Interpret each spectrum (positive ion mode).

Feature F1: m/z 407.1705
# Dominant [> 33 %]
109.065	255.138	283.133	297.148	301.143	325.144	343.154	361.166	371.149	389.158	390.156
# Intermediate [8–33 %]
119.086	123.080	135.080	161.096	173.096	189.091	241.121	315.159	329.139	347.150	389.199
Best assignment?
No confident match or formula. It comes off at 331 s.

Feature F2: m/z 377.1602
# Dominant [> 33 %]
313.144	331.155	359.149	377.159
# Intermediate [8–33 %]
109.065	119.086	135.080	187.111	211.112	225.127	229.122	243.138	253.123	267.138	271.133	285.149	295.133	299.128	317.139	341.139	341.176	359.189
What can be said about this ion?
The ion is C20H25O7+. (p = 1.00). It comes off at 339 s.
Peak assignments: 377.159 C20H25O7+ (precursor); 359.149 C20H23O6+ (loss of H2O); 341.139 C20H21O5+ (loss of 2 H2O); 331.155 C19H23O5+ (loss of CH2O2); 317.139 C18H21O5+ (loss of C2H4O2); 313.144 C19H21O4+ (loss of CH2O2 + H2O); 299.128 C18H19O4+ (loss of C2H6O3); 295.133 C19H19O3+ (loss of CH6O4); 285.149 C18H21O3+ (loss of C2H4O4); 271.133 C17H19O3+ (loss of C3H6O4); 267.138 C18H19O2+ (loss of C2H6O5); 253.123 C17H17O2+ (loss of C3H8O5); 243.138 C16H19O2+ (loss of C4H6O5); 229.122 C15H17O2+ (loss of C5H8O5); 225.127 C16H17O+ (loss of C4H8O6); 211.112 C15H15O+ (loss of C5H10O6); 187.111 C13H15O+ (loss of C7H10O6); 135.080 C9H11O+; 119.086 C9H11+; 109.065 C7H9O+

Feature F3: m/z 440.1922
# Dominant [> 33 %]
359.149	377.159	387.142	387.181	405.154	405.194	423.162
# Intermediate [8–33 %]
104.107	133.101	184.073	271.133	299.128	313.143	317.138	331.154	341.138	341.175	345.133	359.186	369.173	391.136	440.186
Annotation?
Likely formula C21H26O9 ([M+NH4]+, ion C21H30NO9+). (p = 0.95). It comes off at 346 s.
Peak assignments: 405.154 C21H25O8+ (loss of H2O + NH3); 377.159 C20H25O7+ (loss of CH5NO2); 359.149 C20H23O6+ (loss of CH7NO3); 345.133 C19H21O6+ (loss of C2H9NO3); 341.138 C20H21O5+ (loss of CH9NO4); 331.154 C19H23O5+ (loss of C2H7NO4); 317.138 C18H21O5+ (loss of C3H9NO4); 313.143 C19H21O4+ (loss of C2H9NO5); 299.128 C18H19O4+ (loss of C3H11NO5); 271.133 C17H19O3+ (loss of C4H11NO6); 184.073 C9H12O4+•; 133.101 C10H13+

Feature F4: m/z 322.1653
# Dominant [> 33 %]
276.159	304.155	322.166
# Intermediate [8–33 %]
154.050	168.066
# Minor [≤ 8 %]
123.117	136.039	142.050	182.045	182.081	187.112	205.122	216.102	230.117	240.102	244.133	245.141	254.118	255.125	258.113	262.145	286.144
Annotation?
Likely formula C17H23NO5 ([M+H]+, ion C17H24NO5+). (p = 0.98). It comes off at 317 s.
Peak assignments: 322.166 C17H24NO5+ (precursor); 304.155 C17H22NO4+ (loss of H2O); 286.144 C17H20NO3+ (loss of 2 H2O); 276.159 C16H22NO3+ (loss of CH2O2); 258.113 C15H16NO3+ (loss of C2H8O2); 240.102 C15H14NO2+ (loss of C2H10O3); 230.117 C14H16NO2+ (loss of C3H8O3); 216.102 C13H14NO2+ (loss of C4H10O3); 187.112 C13H15O+ (loss of C4H9NO4); 182.081 C9H12NO3+ (loss of C8H12O2); 168.066 C8H10NO3+ (loss of C9H14O2); 154.050 C7H8NO3+ (loss of C10H16O2); 142.050 C6H8NO3+ (loss of C11H16O2); 123.117 C9H15+ (loss of C8H9NO5)

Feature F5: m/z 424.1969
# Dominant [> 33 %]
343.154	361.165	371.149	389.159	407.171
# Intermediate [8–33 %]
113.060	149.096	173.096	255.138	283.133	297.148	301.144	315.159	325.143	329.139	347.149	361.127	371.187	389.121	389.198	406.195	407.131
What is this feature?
Likely formula C21H26O8 ([M+NH4]+, ion C21H30NO8+). (p = 0.93). It comes off at 336 s.
Peak assignments: 407.171 C21H27O8+ (loss of NH3); 389.159 C21H25O7+ (loss of H2O + NH3); 371.149 C21H23O6+ (loss of 2 H2O + NH3); 361.165 C20H25O6+ (loss of CH5NO2); 361.127 C19H21O7+ (loss of C2H9NO); 347.149 C19H23O6+ (loss of C2H7NO2); 343.154 C20H23O5+ (loss of CH7NO3); 329.139 C19H21O5+ (loss of C2H9NO3); 325.143 C20H21O4+ (loss of CH9NO4); 315.159 C19H23O4+ (loss of C2H7NO4); 301.144 C18H21O4+ (loss of C3H9NO4); 297.148 C19H21O3+ (loss of C2H9NO5); 283.133 C18H19O3+ (loss of C3H11NO5); 255.138 C17H19O2+ (loss of C4H11NO6); 173.096 C12H13O+; 149.096 C10H13O+; 113.060 C6H9O2+

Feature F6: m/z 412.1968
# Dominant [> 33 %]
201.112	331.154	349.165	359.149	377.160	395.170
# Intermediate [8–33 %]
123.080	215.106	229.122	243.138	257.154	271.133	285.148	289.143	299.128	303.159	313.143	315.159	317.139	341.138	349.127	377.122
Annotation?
Likely formula C20H26O8 ([M+NH4]+, ion C20H30NO8+). (p = 0.98). It comes off at 343 s.
Peak assignments: 395.170 C20H27O8+ (loss of NH3); 377.160 C20H25O7+ (loss of H2O + NH3); 359.149 C20H23O6+ (loss of 2 H2O + NH3); 349.165 C19H25O6+ (loss of CH5NO2); 349.127 C18H21O7+ (loss of C2H9NO); 341.138 C20H21O5+ (loss of H9NO3); 331.154 C19H23O5+ (loss of CH7NO3); 317.139 C18H21O5+ (loss of C2H9NO3); 315.159 C19H23O4+ (loss of CH7NO4); 313.143 C19H21O4+ (loss of CH9NO4); 303.159 C18H23O4+ (loss of C2H7NO4); 299.128 C18H19O4+ (loss of C2H11NO4); 289.143 C17H21O4+ (loss of C3H9NO4); 285.148 C18H21O3+ (loss of C2H9NO5); 271.133 C17H19O3+ (loss of C3H11NO5); 257.154 C17H21O2+ (loss of C3H9NO6); 243.138 C16H19O2+ (loss of C4H11NO6); 229.122 C15H17O2+ (loss of C5H13NO6); 215.106 C14H15O2+ (loss of C6H15NO6); 201.112 C10H17O4+; 123.080 C8H11O+

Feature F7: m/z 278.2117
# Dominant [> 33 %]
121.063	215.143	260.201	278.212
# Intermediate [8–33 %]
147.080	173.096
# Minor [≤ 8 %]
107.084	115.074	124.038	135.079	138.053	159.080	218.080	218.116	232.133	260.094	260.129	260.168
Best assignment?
No confident match or formula. It comes off at 340 s.

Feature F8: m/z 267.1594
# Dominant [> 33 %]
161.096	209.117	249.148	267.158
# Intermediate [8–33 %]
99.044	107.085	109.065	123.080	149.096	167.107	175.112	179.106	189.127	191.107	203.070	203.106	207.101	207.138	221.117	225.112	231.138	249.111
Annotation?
The ion is C15H23O4+. (p = 1.00). It comes off at 323 s.
Peak assignments: 267.158 C15H23O4+ (precursor); 249.148 C15H21O3+ (loss of H2O); 231.138 C15H19O2+ (loss of 2 H2O); 225.112 C12H17O4+ (loss of C3H6); 221.117 C13H17O3+ (loss of C2H6O); 209.117 C12H17O3+ (loss of C3H6O); 207.138 C13H19O2+ (loss of C2H4O2); 207.101 C12H15O3+ (loss of C3H8O); 203.106 C13H15O2+ (loss of C2H8O2); 191.107 C12H15O2+ (loss of C3H8O2); 189.127 C13H17O+ (loss of C2H6O3); 179.106 C11H15O2+ (loss of C4H8O2); 175.112 C12H15O+ (loss of C3H8O3); 167.107 C10H15O2+ (loss of C5H8O2); 161.096 C11H13O+ (loss of C4H10O3); 149.096 C10H13O+ (loss of C5H10O3); 123.080 C8H11O+ (loss of C7H12O3); 109.065 C7H9O+ (loss of C8H14O3); 107.085 C8H11+ (loss of C7H12O4); 99.044 C5H7O2+ (loss of C10H16O2)

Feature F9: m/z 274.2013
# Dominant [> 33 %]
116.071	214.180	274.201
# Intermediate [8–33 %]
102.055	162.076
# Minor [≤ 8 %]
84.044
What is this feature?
The ion is C14H28NO4+. Likely class: Carboxylic acids and derivatives. (p = 1.00). It comes off at 321 s.
Peak assignments: 274.201 C14H28NO4+ (precursor); 214.180 C12H24NO2+ (loss of C2H4O2); 162.076 C6H12NO4+ (loss of C8H16); 116.071 C5H10NO2+ (loss of C9H18O2); 102.055 C4H8NO2+ (loss of C10H20O2); 84.044 C4H6NO+ (loss of C10H22O3)

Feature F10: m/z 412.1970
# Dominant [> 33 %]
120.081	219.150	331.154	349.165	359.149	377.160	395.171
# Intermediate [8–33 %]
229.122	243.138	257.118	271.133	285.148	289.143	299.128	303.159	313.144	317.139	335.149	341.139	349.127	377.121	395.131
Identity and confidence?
The ion is C20H30NO8+. (p = 1.00). It comes off at 335 s.
Peak assignments: 395.171 C20H27O8+ (loss of NH3); 377.160 C20H25O7+ (loss of H2O + NH3); 359.149 C20H23O6+ (loss of 2 H2O + NH3); 349.165 C19H25O6+ (loss of CH5NO2); 349.127 C18H21O7+ (loss of C2H9NO); 341.139 C20H21O5+ (loss of H9NO3); 335.149 C18H23O6+ (loss of C2H7NO2); 331.154 C19H23O5+ (loss of CH7NO3); 317.139 C18H21O5+ (loss of C2H9NO3); 313.144 C19H21O4+ (loss of CH9NO4); 303.159 C18H23O4+ (loss of C2H7NO4); 299.128 C18H19O4+ (loss of C2H11NO4); 289.143 C17H21O4+ (loss of C3H9NO4); 285.148 C18H21O3+ (loss of C2H9NO5); 271.133 C17H19O3+ (loss of C3H11NO5); 243.138 C16H19O2+ (loss of C4H11NO6); 229.122 C15H17O2+ (loss of C5H13NO6)

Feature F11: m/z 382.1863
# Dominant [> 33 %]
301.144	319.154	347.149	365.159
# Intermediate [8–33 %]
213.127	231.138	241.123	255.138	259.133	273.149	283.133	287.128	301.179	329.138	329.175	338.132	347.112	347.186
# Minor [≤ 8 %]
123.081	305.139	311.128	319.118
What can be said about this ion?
Likely formula C19H24O7 ([M+NH4]+, ion C19H28NO7+). (p = 0.95). It comes off at 334 s.
Peak assignments: 365.159 C19H25O7+ (loss of NH3); 347.149 C19H23O6+ (loss of H2O + NH3); 329.138 C19H21O5+ (loss of 2 H2O + NH3); 319.154 C18H23O5+ (loss of CH5NO2); 319.118 C17H19O6+ (loss of C2H9NO); 311.128 C19H19O4+ (loss of H9NO3); 305.139 C17H21O5+ (loss of C2H7NO2); 287.128 C17H19O4+ (loss of C2H9NO3); 283.133 C18H19O3+ (loss of CH9NO4); 273.149 C17H21O3+ (loss of C2H7NO4); 259.133 C16H19O3+ (loss of C3H9NO4); 255.138 C17H19O2+ (loss of C2H9NO5); 241.123 C16H17O2+ (loss of C3H11NO5); 231.138 C15H19O2+ (loss of C4H9NO5); 213.127 C15H17O+ (loss of C4H11NO6); 123.081 C8H11O+

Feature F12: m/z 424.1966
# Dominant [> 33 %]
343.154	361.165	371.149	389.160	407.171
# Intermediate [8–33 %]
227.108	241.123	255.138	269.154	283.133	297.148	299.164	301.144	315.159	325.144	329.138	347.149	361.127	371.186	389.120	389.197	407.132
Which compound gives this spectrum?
Likely formula C21H26O8 ([M+NH4]+, ion C21H30NO8+). (p = 0.91). It comes off at 343 s.
Peak assignments: 389.160 C21H25O7+ (loss of H2O + NH3); 371.149 C21H23O6+ (loss of 2 H2O + NH3); 361.165 C20H25O6+ (loss of CH5NO2); 347.149 C19H23O6+ (loss of C2H7NO2); 343.154 C20H23O5+ (loss of CH7NO3); 329.138 C19H21O5+ (loss of C2H9NO3); 325.144 C20H21O4+ (loss of CH9NO4); 315.159 C19H23O4+ (loss of C2H7NO4); 301.144 C18H21O4+ (loss of C3H9NO4); 299.164 C19H23O3+ (loss of C2H7NO5); 297.148 C19H21O3+ (loss of C2H9NO5); 283.133 C18H19O3+ (loss of C3H11NO5); 269.154 C18H21O2+ (loss of C3H9NO6); 255.138 C17H19O2+ (loss of C4H11NO6); 241.123 C16H17O2+ (loss of C5H13NO6)

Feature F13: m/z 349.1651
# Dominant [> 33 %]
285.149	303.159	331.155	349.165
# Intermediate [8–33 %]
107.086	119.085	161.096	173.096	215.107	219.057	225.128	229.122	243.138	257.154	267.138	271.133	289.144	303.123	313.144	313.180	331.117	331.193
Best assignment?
The ion is C19H25O6+. (p = 1.00). It comes off at 344 s.
Peak assignments: 349.165 C19H25O6+ (precursor); 331.155 C19H23O5+ (loss of H2O); 313.144 C19H21O4+ (loss of 2 H2O); 303.159 C18H23O4+ (loss of CH2O2); 303.123 C17H19O5+ (loss of C2H6O); 289.144 C17H21O4+ (loss of C2H4O2); 285.149 C18H21O3+ (loss of CH2O2 + H2O); 271.133 C17H19O3+ (loss of C2H6O3); 267.138 C18H19O2+ (loss of CH6O4); 257.154 C17H21O2+ (loss of C2H4O4); 243.138 C16H19O2+ (loss of C3H6O4); 229.122 C15H17O2+ (loss of C4H8O4); 225.128 C16H17O+ (loss of C3H8O5); 215.107 C14H15O2+ (loss of C5H10O4); 173.096 C12H13O+ (loss of C7H12O5); 161.096 C11H13O+ (loss of C8H12O5); 119.085 C9H11+; 107.086 C8H11+

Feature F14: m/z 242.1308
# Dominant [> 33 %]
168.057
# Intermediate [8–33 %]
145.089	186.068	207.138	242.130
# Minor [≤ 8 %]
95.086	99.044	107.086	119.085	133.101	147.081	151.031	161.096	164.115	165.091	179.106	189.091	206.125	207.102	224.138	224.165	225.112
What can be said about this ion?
threo-Dihydrobupropion, CC(NC(C)(C)C)C(O)c1cccc(Cl)c1 or a close isomer (C13H20ClNO, [M+H]+). (p = 0.91). It comes off at 338 s.
Peak assignments: 242.130 C13H21ClNO+ (precursor); 186.068 C9H13ClNO+ (loss of C4H8); 168.057 C9H11ClN+ (loss of C4H10O)
Candidates for C13H20ClNO [M+H]+, with the chance of each: 49% threo-Dihydrobupropion, CC(NC(C)(C)C)C(O)c1cccc(Cl)c1; 5% 2-(tert-butylamino)-1-(4-chlorophenyl)propan-1-ol, CC(NC(C)(C)C)C(O)c1ccc(Cl)cc1; 46% other

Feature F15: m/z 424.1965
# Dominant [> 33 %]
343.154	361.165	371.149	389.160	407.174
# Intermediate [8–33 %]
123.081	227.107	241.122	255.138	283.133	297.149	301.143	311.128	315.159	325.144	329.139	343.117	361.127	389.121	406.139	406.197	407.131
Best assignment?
Likely formula C21H26O8 ([M+NH4]+, ion C21H30NO8+). (p = 0.94). It comes off at 319 s.
Peak assignments: 389.160 C21H25O7+ (loss of H2O + NH3); 371.149 C21H23O6+ (loss of 2 H2O + NH3); 361.165 C20H25O6+ (loss of CH5NO2); 361.127 C19H21O7+ (loss of C2H9NO); 343.154 C20H23O5+ (loss of CH7NO3); 343.117 C19H19O6+ (loss of C2H11NO2); 329.139 C19H21O5+ (loss of C2H9NO3); 325.144 C20H21O4+ (loss of CH9NO4); 315.159 C19H23O4+ (loss of C2H7NO4); 311.128 C19H19O4+ (loss of C2H11NO4); 301.143 C18H21O4+ (loss of C3H9NO4); 297.149 C19H21O3+ (loss of C2H9NO5); 283.133 C18H19O3+ (loss of C3H11NO5); 255.138 C17H19O2+ (loss of C4H11NO6); 241.122 C16H17O2+ (loss of C5H13NO6); 227.107 C15H15O2+ (loss of C6H15NO6); 123.081 C8H11O+

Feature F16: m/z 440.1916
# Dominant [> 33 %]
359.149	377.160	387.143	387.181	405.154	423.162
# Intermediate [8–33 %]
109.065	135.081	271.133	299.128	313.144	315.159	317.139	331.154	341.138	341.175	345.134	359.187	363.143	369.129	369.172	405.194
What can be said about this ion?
Likely formula C21H26O9 ([M+NH4]+, ion C21H30NO9+). (p = 0.95). It comes off at 338 s.
Peak assignments: 405.154 C21H25O8+ (loss of H2O + NH3); 387.143 C21H23O7+ (loss of 2 H2O + NH3); 377.160 C20H25O7+ (loss of CH5NO2); 363.143 C19H23O7+ (loss of C2H7NO2); 359.149 C20H23O6+ (loss of CH7NO3); 345.134 C19H21O6+ (loss of C2H9NO3); 341.138 C20H21O5+ (loss of CH9NO4); 331.154 C19H23O5+ (loss of C2H7NO4); 317.139 C18H21O5+ (loss of C3H9NO4); 315.159 C19H23O4+ (loss of C2H7NO5); 313.144 C19H21O4+ (loss of C2H9NO5); 299.128 C18H19O4+ (loss of C3H11NO5); 271.133 C17H19O3+ (loss of C4H11NO6); 135.081 C9H11O+; 109.065 C7H9O+

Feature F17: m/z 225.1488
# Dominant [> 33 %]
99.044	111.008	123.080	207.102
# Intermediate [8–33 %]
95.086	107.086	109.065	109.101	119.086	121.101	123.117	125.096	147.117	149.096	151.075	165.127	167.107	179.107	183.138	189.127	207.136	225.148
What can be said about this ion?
Likely formula C13H20O3 ([M+H]+, ion C13H21O3+). (p = 0.97). It comes off at 318 s.
Peak assignments: 225.148 C13H21O3+ (precursor); 189.127 C13H17O+ (loss of 2 H2O); 183.138 C11H19O2+ (loss of C2H2O); 179.107 C11H15O2+ (loss of C2H6O); 167.107 C10H15O2+ (loss of C3H6O); 165.127 C11H17O+ (loss of C2H4O2); 151.075 C9H11O2+ (loss of C4H10O); 149.096 C10H13O+ (loss of C3H8O2); 147.117 C11H15+ (loss of C2H6O3); 125.096 C8H13O+ (loss of C5H8O2); 123.117 C9H15+ (loss of C4H6O3); 123.080 C8H11O+ (loss of C5H10O2); 119.086 C9H11+ (loss of C4H10O3); 111.008 C5H3O3+ (loss of C8H18); 109.101 C8H13+ (loss of C5H8O3); 109.065 C7H9O+ (loss of C6H12O2); 107.086 C8H11+ (loss of C5H10O3); 99.044 C5H7O2+ (loss of C8H14O); 95.086 C7H11+ (loss of C6H10O3)

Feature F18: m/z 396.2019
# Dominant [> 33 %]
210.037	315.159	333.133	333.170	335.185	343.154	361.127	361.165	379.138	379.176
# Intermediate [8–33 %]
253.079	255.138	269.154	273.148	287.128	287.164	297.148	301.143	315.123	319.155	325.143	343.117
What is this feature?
Likely formula C20H26O7 ([M+NH4]+, ion C20H30NO7+). (p = 0.98). It comes off at 341 s.
Peak assignments: 379.176 C20H27O7+ (loss of NH3); 361.165 C20H25O6+ (loss of H2O + NH3); 343.154 C20H23O5+ (loss of 2 H2O + NH3); 335.185 C19H27O5+ (loss of CH3NO2); 333.170 C19H25O5+ (loss of CH5NO2); 333.133 C18H21O6+ (loss of C2H9NO); 325.143 C20H21O4+ (loss of H9NO3); 319.155 C18H23O5+ (loss of C2H7NO2); 315.159 C19H23O4+ (loss of CH7NO3); 315.123 C18H19O5+ (loss of C2H11NO2); 301.143 C18H21O4+ (loss of C2H9NO3); 297.148 C19H21O3+ (loss of CH9NO4); 287.164 C18H23O3+ (loss of C2H7NO4); 287.128 C17H19O4+ (loss of C3H11NO3); 273.148 C17H21O3+ (loss of C3H9NO4); 269.154 C18H21O2+ (loss of C2H9NO5); 255.138 C17H19O2+ (loss of C3H11NO5)

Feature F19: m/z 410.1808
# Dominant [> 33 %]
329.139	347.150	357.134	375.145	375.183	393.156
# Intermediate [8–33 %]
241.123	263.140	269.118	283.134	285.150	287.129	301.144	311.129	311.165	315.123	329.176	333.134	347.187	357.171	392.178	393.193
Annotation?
Likely formula C20H24O8 ([M+NH4]+, ion C20H28NO8+). (p = 0.92). It comes off at 337 s.
Peak assignments: 375.145 C20H23O7+ (loss of H2O + NH3); 357.134 C20H21O6+ (loss of 2 H2O + NH3); 333.134 C18H21O6+ (loss of C2H7NO2); 329.139 C19H21O5+ (loss of CH7NO3); 315.123 C18H19O5+ (loss of C2H9NO3); 311.129 C19H19O4+ (loss of CH9NO4); 301.144 C18H21O4+ (loss of C2H7NO4); 287.129 C17H19O4+ (loss of C3H9NO4); 269.118 C17H17O3+ (loss of C3H11NO5); 241.123 C16H17O2+ (loss of C4H11NO6)

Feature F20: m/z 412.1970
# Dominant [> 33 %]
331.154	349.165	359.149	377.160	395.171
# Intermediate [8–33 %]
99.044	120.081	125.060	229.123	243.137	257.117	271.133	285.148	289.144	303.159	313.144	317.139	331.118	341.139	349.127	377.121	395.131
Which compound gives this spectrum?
The ion is C20H30NO8+. (p = 1.00). It comes off at 324 s.
Peak assignments: 395.171 C20H27O8+ (loss of NH3); 377.160 C20H25O7+ (loss of H2O + NH3); 359.149 C20H23O6+ (loss of 2 H2O + NH3); 349.165 C19H25O6+ (loss of CH5NO2); 349.127 C18H21O7+ (loss of C2H9NO); 341.139 C20H21O5+ (loss of H9NO3); 331.154 C19H23O5+ (loss of CH7NO3); 331.118 C18H19O6+ (loss of C2H11NO2); 317.139 C18H21O5+ (loss of C2H9NO3); 313.144 C19H21O4+ (loss of CH9NO4); 303.159 C18H23O4+ (loss of C2H7NO4); 289.144 C17H21O4+ (loss of C3H9NO4); 285.148 C18H21O3+ (loss of C2H9NO5); 271.133 C17H19O3+ (loss of C3H11NO5); 243.137 C16H19O2+ (loss of C4H11NO6); 229.123 C15H17O2+ (loss of C5H13NO6); 125.060 C7H9O2+; 99.044 C5H7O2+

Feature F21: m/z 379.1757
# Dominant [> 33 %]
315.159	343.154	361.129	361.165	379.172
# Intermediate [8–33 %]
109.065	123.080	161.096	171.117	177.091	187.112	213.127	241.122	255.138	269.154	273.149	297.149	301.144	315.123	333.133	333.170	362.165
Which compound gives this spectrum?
Unknown. It comes off at 330 s.

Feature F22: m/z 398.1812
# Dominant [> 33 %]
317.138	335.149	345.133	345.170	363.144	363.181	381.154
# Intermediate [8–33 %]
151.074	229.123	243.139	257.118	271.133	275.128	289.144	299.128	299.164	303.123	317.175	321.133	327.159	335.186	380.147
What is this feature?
Likely formula C19H24O8 ([M+NH4]+, ion C19H28NO8+). (p = 0.96). It comes off at 334 s.
Peak assignments: 381.154 C19H25O8+ (loss of NH3); 380.147 C19H24O8+•; 363.144 C19H23O7+ (loss of H2O + NH3); 345.133 C19H21O6+ (loss of 2 H2O + NH3); 335.149 C18H23O6+ (loss of CH5NO2); 321.133 C17H21O6+ (loss of C2H7NO2); 317.138 C18H21O5+ (loss of CH7NO3); 303.123 C17H19O5+ (loss of C2H9NO3); 299.128 C18H19O4+ (loss of CH9NO4); 289.144 C17H21O4+ (loss of C2H7NO4); 275.128 C16H19O4+ (loss of C3H9NO4); 271.133 C17H19O3+ (loss of C2H9NO5); 257.118 C16H17O3+ (loss of C3H11NO5); 243.139 C16H19O2+ (loss of C3H9NO6); 229.123 C15H17O2+ (loss of C4H11NO6)

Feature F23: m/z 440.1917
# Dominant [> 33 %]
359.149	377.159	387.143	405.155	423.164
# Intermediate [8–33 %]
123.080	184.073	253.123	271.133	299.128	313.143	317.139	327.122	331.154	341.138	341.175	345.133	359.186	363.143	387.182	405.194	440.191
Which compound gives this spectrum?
The ion is C21H30NO9+. (p = 1.00). It comes off at 329 s.
Peak assignments: 440.191 C21H30NO9+ (precursor); 423.164 C21H27O9+ (loss of NH3); 405.155 C21H25O8+ (loss of H2O + NH3); 387.143 C21H23O7+ (loss of 2 H2O + NH3); 377.159 C20H25O7+ (loss of CH5NO2); 363.143 C19H23O7+ (loss of C2H7NO2); 359.149 C20H23O6+ (loss of CH7NO3); 345.133 C19H21O6+ (loss of C2H9NO3); 341.138 C20H21O5+ (loss of CH9NO4); 331.154 C19H23O5+ (loss of C2H7NO4); 327.122 C19H19O5+ (loss of C2H11NO4); 317.139 C18H21O5+ (loss of C3H9NO4); 313.143 C19H21O4+ (loss of C2H9NO5); 299.128 C18H19O4+ (loss of C3H11NO5); 271.133 C17H19O3+ (loss of C4H11NO6); 184.073 C9H12O4+•; 123.080 C8H11O+

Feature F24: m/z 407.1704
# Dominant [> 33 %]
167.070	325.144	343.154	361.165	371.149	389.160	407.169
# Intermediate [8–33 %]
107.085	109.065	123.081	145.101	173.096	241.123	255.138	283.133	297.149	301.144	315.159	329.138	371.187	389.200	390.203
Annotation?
The ion is C21H27O8+. (p = 0.98). It comes off at 340 s.
Peak assignments: 407.169 C21H27O8+ (precursor); 389.160 C21H25O7+ (loss of H2O); 371.149 C21H23O6+ (loss of 2 H2O); 361.165 C20H25O6+ (loss of CH2O2); 343.154 C20H23O5+ (loss of CH2O2 + H2O); 329.138 C19H21O5+ (loss of C2H6O3); 325.144 C20H21O4+ (loss of CH6O4); 315.159 C19H23O4+ (loss of C2H4O4); 301.144 C18H21O4+ (loss of C3H6O4); 297.149 C19H21O3+ (loss of C2H6O5); 283.133 C18H19O3+ (loss of C3H8O5); 255.138 C17H19O2+ (loss of C4H8O6); 241.123 C16H17O2+ (loss of C5H10O6); 173.096 C12H13O+; 167.070 C9H11O3+; 145.101 C11H13+; 123.081 C8H11O+; 109.065 C7H9O+; 107.085 C8H11+

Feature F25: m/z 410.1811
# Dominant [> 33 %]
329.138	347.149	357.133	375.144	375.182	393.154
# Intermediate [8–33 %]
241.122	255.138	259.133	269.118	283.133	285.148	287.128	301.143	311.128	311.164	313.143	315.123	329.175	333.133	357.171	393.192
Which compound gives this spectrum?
Likely formula C20H24O8 ([M+NH4]+, ion C20H28NO8+). (p = 0.95). It comes off at 343 s.
Peak assignments: 393.154 C20H25O8+ (loss of NH3); 375.144 C20H23O7+ (loss of H2O + NH3); 357.133 C20H21O6+ (loss of 2 H2O + NH3); 347.149 C19H23O6+ (loss of CH5NO2); 333.133 C18H21O6+ (loss of C2H7NO2); 329.138 C19H21O5+ (loss of CH7NO3); 315.123 C18H19O5+ (loss of C2H9NO3); 313.143 C19H21O4+ (loss of CH7NO4); 311.128 C19H19O4+ (loss of CH9NO4); 301.143 C18H21O4+ (loss of C2H7NO4); 287.128 C17H19O4+ (loss of C3H9NO4); 285.148 C18H21O3+ (loss of C2H7NO5); 283.133 C18H19O3+ (loss of C2H9NO5); 259.133 C16H19O3+ (loss of C4H9NO5); 255.138 C17H19O2+ (loss of C3H9NO6); 241.122 C16H17O2+ (loss of C4H11NO6)

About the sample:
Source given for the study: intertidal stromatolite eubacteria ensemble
Acquired on: Q Exactive
Study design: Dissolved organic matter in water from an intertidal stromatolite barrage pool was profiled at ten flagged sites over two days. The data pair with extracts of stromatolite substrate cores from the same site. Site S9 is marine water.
Extract: methanol (100%)
Site: S4
Method: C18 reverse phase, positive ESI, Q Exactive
Setting: stromatolite barrage pool
Material: pool water (dissolved organic matter)
Data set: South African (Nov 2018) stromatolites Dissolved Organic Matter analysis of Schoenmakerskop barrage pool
